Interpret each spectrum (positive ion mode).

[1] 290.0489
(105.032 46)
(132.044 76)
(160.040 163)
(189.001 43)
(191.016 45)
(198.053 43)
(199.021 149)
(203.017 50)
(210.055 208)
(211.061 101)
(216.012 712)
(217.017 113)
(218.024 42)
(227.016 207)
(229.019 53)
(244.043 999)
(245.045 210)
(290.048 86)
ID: C14H12NO4S+; most likely C14H11NO4S as [M+H]+. No structure assigned. Confidence 0.98. Retention time: 274 s.
Assigned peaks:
  132.044: C8H6NO+
  160.040: C9H6NO2+
  191.016: C10H7O2S+
  199.021: C12H7OS+
  210.055: C13H8NO2+
  216.012: C11H6NO2S+
  227.016: C13H7O2S+
  244.043: C13H10NO2S+
  290.048: C14H12NO4S+ (precursor)
Possible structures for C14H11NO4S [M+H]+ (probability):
  O=C1C2=C(SCCC(C(=O)O)N2)C(=O)c2ccccc21 (in silico): 0.20
  not listed: 0.80

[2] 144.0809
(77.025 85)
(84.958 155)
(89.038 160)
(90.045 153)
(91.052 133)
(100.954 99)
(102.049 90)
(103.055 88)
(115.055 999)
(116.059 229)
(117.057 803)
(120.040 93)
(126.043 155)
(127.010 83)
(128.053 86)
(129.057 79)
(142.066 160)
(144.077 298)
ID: Ion formula C10H10N+; adduct and structure open. Confidence 1.00. Retention time: 75 s.
Assigned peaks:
  89.038: C7H5+
  90.045: C7H6+•
  103.055: C8H7+
  115.055: C9H7+
  117.057: C8H7N+•

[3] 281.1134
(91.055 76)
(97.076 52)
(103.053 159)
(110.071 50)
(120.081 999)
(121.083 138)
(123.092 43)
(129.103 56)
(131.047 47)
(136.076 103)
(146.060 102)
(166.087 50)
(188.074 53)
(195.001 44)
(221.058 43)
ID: C13H17N2O5+; most likely C13H16N2O5 as [M+H]+. No structure assigned. Class: Carboxylic acids and derivatives. Confidence 0.90. Retention time: 61 s.
Assigned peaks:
  97.076: C5H9N2+
  120.081: C8H10N+
  123.092: C7H11N2+
  129.103: C6H13N2O+
  136.076: C8H10NO+
  146.060: C9H8NO+
  166.087: C9H12NO2+
Possible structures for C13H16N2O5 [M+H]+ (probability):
  H-phe-asp-oh, NC(Cc1ccccc1)C(=O)NC(CC(=O)O)C(=O)O: 0.23
  Asp-Phe, NC(CC(=O)O)C(=O)NC(Cc1ccccc1)C(=O)O: 0.04
  CC(NC(=O)NC(Cc1ccccc1)C(=O)O)C(=O)O (in silico): 0.03
  not listed: 0.70

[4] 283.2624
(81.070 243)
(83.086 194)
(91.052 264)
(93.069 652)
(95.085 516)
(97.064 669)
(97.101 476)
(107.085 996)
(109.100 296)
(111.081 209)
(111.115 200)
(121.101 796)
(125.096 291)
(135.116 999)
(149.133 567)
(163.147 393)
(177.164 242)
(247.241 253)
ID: C18H35O2+; most likely C18H34O2 as [M+H]+. No structure assigned. Confidence 0.86. Retention time: 429 s.
Assigned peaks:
  81.070: C6H9+
  83.086: C6H11+
  93.069: C7H9+
  95.085: C7H11+
  97.064: C6H9O+
  97.101: C7H13+
  107.085: C8H11+
  109.100: C8H13+
  111.081: C7H11O+
  121.101: C9H13+
  125.096: C8H13O+
  135.116: C10H15+
  149.133: C11H17+
  247.241: C18H31+

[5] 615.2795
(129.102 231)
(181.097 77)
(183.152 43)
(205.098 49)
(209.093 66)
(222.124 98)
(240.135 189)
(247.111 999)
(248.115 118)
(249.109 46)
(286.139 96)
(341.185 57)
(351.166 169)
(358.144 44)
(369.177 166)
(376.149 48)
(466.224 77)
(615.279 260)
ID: C26H43N6O9S+; most likely C26H42N6O9S as [M+H]+. No structure assigned. Confidence 0.92. Retention time: 89 s.
Assigned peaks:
  129.102: C6H13N2O+
  181.097: C9H13N2O2+
  205.098: C11H13N2O2+
  209.093: C10H13N2O3+
  369.177: C16H25N4O6+
  615.279: C26H43N6O9S+ (precursor)
Possible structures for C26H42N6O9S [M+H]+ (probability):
  CSCCC(NC(=O)C1CCCN1C(=O)C(CCC(=O)O)NC(=O)C(CCCCN)NC(=O)C1CCC(=O)N1)C(=O)O (in silico): 0.23
  not listed: 0.77

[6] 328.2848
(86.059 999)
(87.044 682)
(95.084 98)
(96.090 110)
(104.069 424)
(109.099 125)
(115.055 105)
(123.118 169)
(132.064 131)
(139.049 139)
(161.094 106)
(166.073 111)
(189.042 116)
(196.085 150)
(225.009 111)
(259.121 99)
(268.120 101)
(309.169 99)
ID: Ion formula C19H38NO3+; adduct and structure open. Confidence 1.00. Retention time: 430 s.
Assigned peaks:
  86.059: C4H8NO+
  87.044: C4H7O2+
  104.069: C4H10NO2+
  115.055: C9H7+

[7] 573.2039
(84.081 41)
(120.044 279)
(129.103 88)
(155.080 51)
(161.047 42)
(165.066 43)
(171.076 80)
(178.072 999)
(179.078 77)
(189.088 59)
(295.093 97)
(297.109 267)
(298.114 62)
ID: Ion formula C24H29N8O9+; adduct and structure open. Confidence 0.96. Retention time: 137 s.
Assigned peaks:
  84.081: C5H10N+
  120.044: C7H6NO+
  129.103: C6H13N2O+
  165.066: C8H9N2O2+
  171.076: C7H11N2O3+
  178.072: C7H8N5O+

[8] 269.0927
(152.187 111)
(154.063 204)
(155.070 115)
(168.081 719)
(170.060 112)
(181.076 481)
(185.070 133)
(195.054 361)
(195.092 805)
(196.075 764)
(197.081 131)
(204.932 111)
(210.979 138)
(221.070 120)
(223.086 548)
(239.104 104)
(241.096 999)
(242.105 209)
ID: C15H13N2O3+; most likely C15H12N2O3 as [M+H]+. No structure assigned. Confidence 0.77. Retention time: 306 s.
Assigned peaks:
  168.081: C12H10N+
  170.060: C11H8NO+
  181.076: C12H9N2+
  185.070: C11H9N2O+
  195.092: C13H11N2+
  196.075: C13H10NO+
  221.070: C14H9N2O+
  223.086: C14H11N2O+
  241.096: C14H13N2O2+

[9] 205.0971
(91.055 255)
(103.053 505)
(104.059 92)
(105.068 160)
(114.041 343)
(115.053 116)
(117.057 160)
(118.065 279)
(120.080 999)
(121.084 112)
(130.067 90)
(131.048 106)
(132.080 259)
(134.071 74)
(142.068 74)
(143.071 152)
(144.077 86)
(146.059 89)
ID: Ion formula C11H13N2O2+; adduct and structure open. Confidence 0.97. Retention time: 83 s.
Assigned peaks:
  91.055: C7H7+
  103.053: C8H7+
  117.057: C8H7N+•
  118.065: C8H8N+
  120.080: C8H10N+
  131.048: C9H7O+
  132.080: C9H10N+
  146.059: C9H8NO+

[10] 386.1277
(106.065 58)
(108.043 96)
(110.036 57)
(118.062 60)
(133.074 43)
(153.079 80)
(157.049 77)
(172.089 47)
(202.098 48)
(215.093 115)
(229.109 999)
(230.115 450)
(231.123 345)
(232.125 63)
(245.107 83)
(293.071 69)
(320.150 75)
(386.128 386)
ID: C18H20N5O3S+; most likely C18H19N5O3S as [M+H]+. No structure assigned. Confidence 0.94. Retention time: 325 s.
Assigned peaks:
  106.065: C7H8N+
  172.089: C7H14N3S+
  202.098: C11H12N3O+
  215.093: C11H11N4O+
  229.109: C12H13N4O+
  230.115: C12H14N4O+•
  231.123: C12H15N4O+
  293.071: C12H13N4O3S+
  320.150: C18H18N5O+
  386.128: C18H20N5O3S+ (precursor)
Possible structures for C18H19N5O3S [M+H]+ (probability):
  Nc1ccc(S(=O)(=O)Nc2nc3ccccc3nc2N2CCOCC2)cc1: 0.11
  not listed: 0.89

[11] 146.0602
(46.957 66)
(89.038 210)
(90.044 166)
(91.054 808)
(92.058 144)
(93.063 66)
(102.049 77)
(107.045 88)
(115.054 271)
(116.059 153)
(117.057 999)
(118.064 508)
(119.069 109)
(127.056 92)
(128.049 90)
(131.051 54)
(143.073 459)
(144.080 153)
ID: Ion formula C9H8NO+; adduct and structure open. Confidence 1.00. Retention time: 54 s.
Assigned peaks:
  89.038: C7H5+
  91.054: C7H7+
  117.057: C8H7N+•
  118.064: C8H8N+
  128.049: C9H6N+

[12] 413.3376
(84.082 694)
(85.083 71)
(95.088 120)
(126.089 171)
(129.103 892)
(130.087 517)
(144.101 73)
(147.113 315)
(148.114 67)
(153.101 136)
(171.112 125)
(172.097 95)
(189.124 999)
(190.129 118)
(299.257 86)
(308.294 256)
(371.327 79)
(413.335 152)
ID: C23H45N2O4+; most likely C23H44N2O4 as [M+H]+. No structure assigned. Class: Carboxylic acids and derivatives. Confidence 0.97. Retention time: 412 s.
Assigned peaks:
  129.103: C6H13N2O+
  130.087: C6H12NO2+
  144.101: C7H14NO2+
  147.113: C6H15N2O2+
  153.101: C8H13N2O+
  171.112: C8H15N2O2+
  172.097: C8H14NO3+
  189.124: C8H17N2O3+
  299.257: C18H35O3+
  308.294: C20H38NO+
  371.327: C21H43N2O3+
  413.335: C23H45N2O4+ (precursor)
Possible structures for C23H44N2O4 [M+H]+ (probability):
  CCCCCCCCCCCCCCC(=O)NCCCCC(NC(C)=O)C(=O)O (in silico): 0.13
  not listed: 0.87

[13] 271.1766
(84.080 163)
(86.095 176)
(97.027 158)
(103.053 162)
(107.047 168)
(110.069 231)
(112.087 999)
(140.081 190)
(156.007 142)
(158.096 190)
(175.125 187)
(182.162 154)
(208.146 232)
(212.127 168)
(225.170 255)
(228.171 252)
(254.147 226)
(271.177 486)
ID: Tentative composition C12H23N4O3+. Confidence 0.59. Retention time: 81 s.
Assigned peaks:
  84.080: C5H10N+
  86.095: C5H12N+
  97.027: C3H3N3O+•
  107.047: C5H5N3+•
  112.087: C5H10N3+
  140.081: C6H10N3O+
  158.096: C11H12N+
  212.127: C11H18NO3+
  225.170: C11H21N4O+
  228.171: C11H22N3O2+
  271.177: C12H23N4O3+ (precursor)

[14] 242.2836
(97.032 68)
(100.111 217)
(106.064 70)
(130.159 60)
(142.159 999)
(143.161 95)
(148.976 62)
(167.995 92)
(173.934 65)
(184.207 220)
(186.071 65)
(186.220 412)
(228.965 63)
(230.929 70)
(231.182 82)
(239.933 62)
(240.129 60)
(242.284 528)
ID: Ion formula C16H36N+; adduct and structure open. Confidence 1.00. Retention time: 290 s.
Assigned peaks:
  100.111: C6H14N+
  130.159: C8H20N+
  142.159: C9H20N+
  184.207: C12H26N+
  242.284: C16H36N+ (precursor)

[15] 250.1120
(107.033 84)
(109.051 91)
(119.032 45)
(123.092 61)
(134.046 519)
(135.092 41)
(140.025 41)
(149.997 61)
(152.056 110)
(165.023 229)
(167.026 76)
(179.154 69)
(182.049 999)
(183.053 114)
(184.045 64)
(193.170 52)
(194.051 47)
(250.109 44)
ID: C11H16N5S+; most likely C11H15N5S as [M+H]+. No structure assigned. Class: Imidazopyrimidines. Confidence 0.94. Retention time: 273 s.
Assigned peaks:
  109.051: C4H5N4+
  123.092: C7H11N2+
  134.046: C5H4N5+
  135.092: C8H11N2+
  165.023: C6H5N4S+
  182.049: C6H8N5S+
  250.109: C11H16N5S+ (precursor)
Possible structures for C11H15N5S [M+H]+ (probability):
  N-(3-methylbut-2-enyl)-2-methylsulfanyl-7H-purin-6-amine, CSc1nc(NCC=C(C)C)c2[nH]cnc2n1: 0.34
  not listed: 0.66

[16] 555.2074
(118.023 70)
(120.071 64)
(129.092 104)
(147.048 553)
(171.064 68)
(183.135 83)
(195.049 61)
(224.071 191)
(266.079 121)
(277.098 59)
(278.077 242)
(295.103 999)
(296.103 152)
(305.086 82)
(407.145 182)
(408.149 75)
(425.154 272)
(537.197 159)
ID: Formula C26H25F3N8O3 ([M+H]+), rings plus double bonds: 17. No structure assigned. Retention time: 190 s.
Assigned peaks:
  147.048: C4H5F2N4+
  195.049: C5H6F3N4O+
  296.103: C16H14N3O3+
  537.197: C26H24F3N8O2+

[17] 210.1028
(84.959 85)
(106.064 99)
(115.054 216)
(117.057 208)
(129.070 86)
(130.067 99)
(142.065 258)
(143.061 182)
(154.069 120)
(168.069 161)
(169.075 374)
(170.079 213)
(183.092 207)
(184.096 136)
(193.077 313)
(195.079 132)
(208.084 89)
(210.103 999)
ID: Ion formula C13H12N3+; adduct and structure open. Confidence 0.94. Retention time: 278 s.
Assigned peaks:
  106.064: C7H8N+
  115.054: C9H7+
  117.057: C8H7N+•
  129.070: C10H9+
  142.065: C10H8N+
  143.061: C9H7N2+
  168.069: C11H8N2+•
  169.075: C11H9N2+
  183.092: C12H11N2+
  193.077: C13H9N2+
  195.079: C12H9N3+•
  210.103: C13H12N3+ (precursor)

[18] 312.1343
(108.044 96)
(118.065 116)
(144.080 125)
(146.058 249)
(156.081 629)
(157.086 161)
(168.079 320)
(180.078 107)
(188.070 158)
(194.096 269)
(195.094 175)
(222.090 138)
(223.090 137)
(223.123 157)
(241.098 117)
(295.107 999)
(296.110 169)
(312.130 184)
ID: C17H18N3O3+; most likely C17H17N3O3 as [M+H]+. No structure assigned. Confidence 0.96. Retention time: 246 s.
Assigned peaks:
  108.044: C6H6NO+
  118.065: C8H8N+
  144.080: C10H10N+
  156.081: C11H10N+
  180.078: C10H12O3+•
  188.070: C11H10NO2+
  194.096: C14H12N+
  222.090: C15H12NO+
  223.123: C15H15N2+
  241.098: C14H13N2O2+
  295.107: C17H15N2O3+
  312.130: C17H18N3O3+ (precursor)

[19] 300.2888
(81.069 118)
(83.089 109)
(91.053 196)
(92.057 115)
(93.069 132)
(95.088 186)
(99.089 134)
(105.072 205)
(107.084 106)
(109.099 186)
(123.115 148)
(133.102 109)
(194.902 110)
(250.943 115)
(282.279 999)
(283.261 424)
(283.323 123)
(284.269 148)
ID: Ion formula C18H38NO2+; adduct and structure open. Confidence 1.00. Retention time: 448 s.
Assigned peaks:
  81.069: C6H9+
  93.069: C7H9+
  133.102: C10H13+
  282.279: C18H36NO+
  283.261: C18H35O2+
Possible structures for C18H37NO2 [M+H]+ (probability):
  Palmitoylethanolamide, CCCCCCCCCCCCCCCC(=O)NCCO: 0.07
  not listed: 0.93

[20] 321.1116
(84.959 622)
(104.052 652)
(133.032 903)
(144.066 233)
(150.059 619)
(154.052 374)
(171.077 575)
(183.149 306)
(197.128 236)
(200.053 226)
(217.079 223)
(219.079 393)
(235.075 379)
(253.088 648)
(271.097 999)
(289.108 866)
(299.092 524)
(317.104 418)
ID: C12H21N2O6S+; most likely C12H20N2O6S as [M+H]+. No structure assigned. Confidence 0.97. Retention time: 98 s.
Assigned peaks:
  104.052: C4H10NS+
  133.032: C5H9O2S+
  144.066: C6H10NO3+
  150.059: C5H12NO2S+
  154.052: C10H6N2+•
  171.077: C7H11N2O3+
  183.149: C10H19N2O+
  197.128: C10H17N2O2+
  219.079: C8H15N2O3S+
  235.075: C8H15N2O4S+
  271.097: C8H19N2O6S+

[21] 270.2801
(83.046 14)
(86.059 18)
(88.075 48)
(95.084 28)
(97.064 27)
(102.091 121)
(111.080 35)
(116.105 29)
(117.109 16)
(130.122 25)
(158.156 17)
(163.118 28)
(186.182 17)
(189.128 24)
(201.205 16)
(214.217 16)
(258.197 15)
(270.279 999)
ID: Ion formula C17H36NO+; adduct and structure open. Confidence 0.94. Retention time: 485 s.
Assigned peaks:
  88.075: C4H10NO+
  97.064: C6H9O+
  102.091: C5H12NO+
  111.080: C7H11O+
  130.122: C7H16NO+
  214.217: C13H28NO+
  270.279: C17H36NO+ (precursor)
Possible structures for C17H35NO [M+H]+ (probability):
  N-Methyl hexadecanamide, CCCCCCCCCCCCCCCC(=O)NC: 0.13
  Capsi-amide, CC(=O)NCCCCCCCCCCCCC(C)C: 0.11
  N-dodecylpentanamide, CCCCCCCCCCCCNC(=O)CCCC: 0.04
  not listed: 0.72

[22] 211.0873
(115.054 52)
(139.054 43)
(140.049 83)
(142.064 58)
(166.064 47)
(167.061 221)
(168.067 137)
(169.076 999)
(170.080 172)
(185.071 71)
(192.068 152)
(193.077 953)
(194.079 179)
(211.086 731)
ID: Formula C13H10N2O, ion [M+H]+. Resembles 1-acetyl beta carboline (CC(=O)c1nccc2c1[nH]c1ccccc12) but not peak for peak; possibly an isomer. Retention time: 288 s.
Assigned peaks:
  166.064: C12H8N+
  167.061: C11H7N2+
  169.076: C11H9N2+
  185.071: C11H9N2O+
  192.068: C13H8N2+•
  193.077: C13H9N2+
  211.086: C13H11N2O+ (precursor)

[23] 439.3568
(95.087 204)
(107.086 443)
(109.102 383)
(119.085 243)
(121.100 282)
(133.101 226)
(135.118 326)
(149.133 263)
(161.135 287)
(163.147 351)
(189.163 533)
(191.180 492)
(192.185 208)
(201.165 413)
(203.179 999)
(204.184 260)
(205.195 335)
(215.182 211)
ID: Ion formula C30H47O2+; adduct and structure open. Class: Prenol lipids. Confidence 1.00. Retention time: 475 s.
Assigned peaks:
  107.086: C8H11+
  109.102: C8H13+
  119.085: C9H11+
  121.100: C9H13+
  133.101: C10H13+
  149.133: C11H17+
  163.147: C12H19+
  189.163: C14H21+
  191.180: C14H23+
  203.179: C15H23+
  205.195: C15H25+

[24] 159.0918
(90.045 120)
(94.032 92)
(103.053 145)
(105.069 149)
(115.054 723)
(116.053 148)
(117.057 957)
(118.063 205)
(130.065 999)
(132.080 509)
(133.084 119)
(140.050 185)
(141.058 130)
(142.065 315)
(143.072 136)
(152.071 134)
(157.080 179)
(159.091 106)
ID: C10H11N2+; most likely C10H10N2 as [M+H]+. No structure assigned. Confidence 0.92. Retention time: 56 s.
Assigned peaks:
  105.069: C8H9+
  115.054: C9H7+
  117.057: C8H7N+•
  130.065: C9H8N+
  132.080: C9H10N+
  141.058: C10H7N+•
  142.065: C10H8N+
  143.072: C10H9N+•
  159.091: C10H11N2+ (precursor)
Possible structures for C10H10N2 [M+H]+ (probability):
  1,2,3,4-tetrahydropyrrolo[2,3-b]indole, c1ccc2c3c([nH]c2c1)NCC3: 0.39
  3-(aziridin-2-yl)-1H-indole, c1ccc2c(C3CN3)c[nH]c2c1: 0.10
  2-(1H-indol-3-yl)ethanimine, N=CCc1c[nH]c2ccccc12: 0.06
  not listed: 0.45

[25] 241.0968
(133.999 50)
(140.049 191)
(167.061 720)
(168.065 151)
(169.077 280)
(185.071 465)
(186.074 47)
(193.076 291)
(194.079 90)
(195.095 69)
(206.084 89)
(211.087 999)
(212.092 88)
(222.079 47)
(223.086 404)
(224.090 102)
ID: C14H13N2O2+; most likely C14H12N2O2 as [M+H]+. No structure assigned. Confidence 0.98. Retention time: 254 s.
Assigned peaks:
  140.049: C10H6N+
  167.061: C11H7N2+
  169.077: C11H9N2+
  185.071: C11H9N2O+
  193.076: C13H9N2+
  211.087: C13H11N2O+
  223.086: C14H11N2O+
Possible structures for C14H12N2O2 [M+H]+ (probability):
  3-hydroxy-1-(9H-pyrido[3,4-b]indol-1-yl)propan-1-one, O=C(CCO)c1nccc2c1[nH]c1ccccc12 (in silico): 0.19
  not listed: 0.81

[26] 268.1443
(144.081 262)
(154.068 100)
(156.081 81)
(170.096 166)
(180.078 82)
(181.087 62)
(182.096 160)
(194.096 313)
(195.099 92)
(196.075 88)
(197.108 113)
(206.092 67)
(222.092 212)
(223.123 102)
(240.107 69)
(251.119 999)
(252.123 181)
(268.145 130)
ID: C16H18N3O+; most likely C16H17N3O as [M+H]+. No structure assigned. Confidence 0.95. Retention time: 263 s.
Assigned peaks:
  144.081: C10H10N+
  156.081: C11H10N+
  170.096: C12H12N+
  182.096: C13H12N+
  194.096: C14H12N+
  196.075: C13H10NO+
  197.108: C13H13N2+
  222.092: C15H12NO+
  223.123: C15H15N2+
  251.119: C16H15N2O+
  268.145: C16H18N3O+ (precursor)
Possible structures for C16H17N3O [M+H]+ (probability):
  NC(=O)C1=CN2CCc3c([nH]c4ccccc34)C2CC1 (in silico): 0.15
  not listed: 0.85

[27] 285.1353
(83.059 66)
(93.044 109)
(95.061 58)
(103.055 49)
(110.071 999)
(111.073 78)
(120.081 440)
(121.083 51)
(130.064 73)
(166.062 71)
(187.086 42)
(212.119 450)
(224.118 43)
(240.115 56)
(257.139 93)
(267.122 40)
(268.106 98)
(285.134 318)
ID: Ion formula C15H17N4O2+; adduct and structure open. Confidence 1.00. Retention time: 50 s.
Assigned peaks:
  83.059: C4H7N2+
  93.044: C5H5N2+
  95.061: C5H7N2+
  103.055: C8H7+
  110.071: C5H8N3+
  120.081: C8H10N+
  130.064: C9H8N+
  187.086: C11H11N2O+
  224.118: C14H14N3+
  257.139: C14H17N4O+
  268.106: C15H14N3O2+
  285.134: C15H17N4O2+ (precursor)
Possible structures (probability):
  CYCLO(-HIS-PHE), O=C1NC(Cc2cnc[nH]2)C(=O)NC1Cc1ccccc1 as [M+H]+: 0.49
  Phe-his, NC(Cc1ccccc1)C(=O)NC(Cc1cnc[nH]1)C(=O)O as [M+H-H2O]+: 0.14
  not listed: 0.37

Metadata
Organisms in the study include: Staphylococcus aureus, Staphylococcus haemolyticus, Acinetobacter pittii, Pantoea conspicua
MS platform: maXis
Study design: Bacterial isolates from the International Space Station were extracted with 50% methanol and profiled by C18 LC-MS/MS in positive mode. The study pairs metabolomic data with metagenomes of each isolate. Runs include isolate samples, solvent and resuspension buffer blanks.
Method: C18 reversed phase, positive mode, maXis Impact
Extract: 50% methanol
Material: bacterial isolate extract
Data set: Metabolome vs Metagenome Project
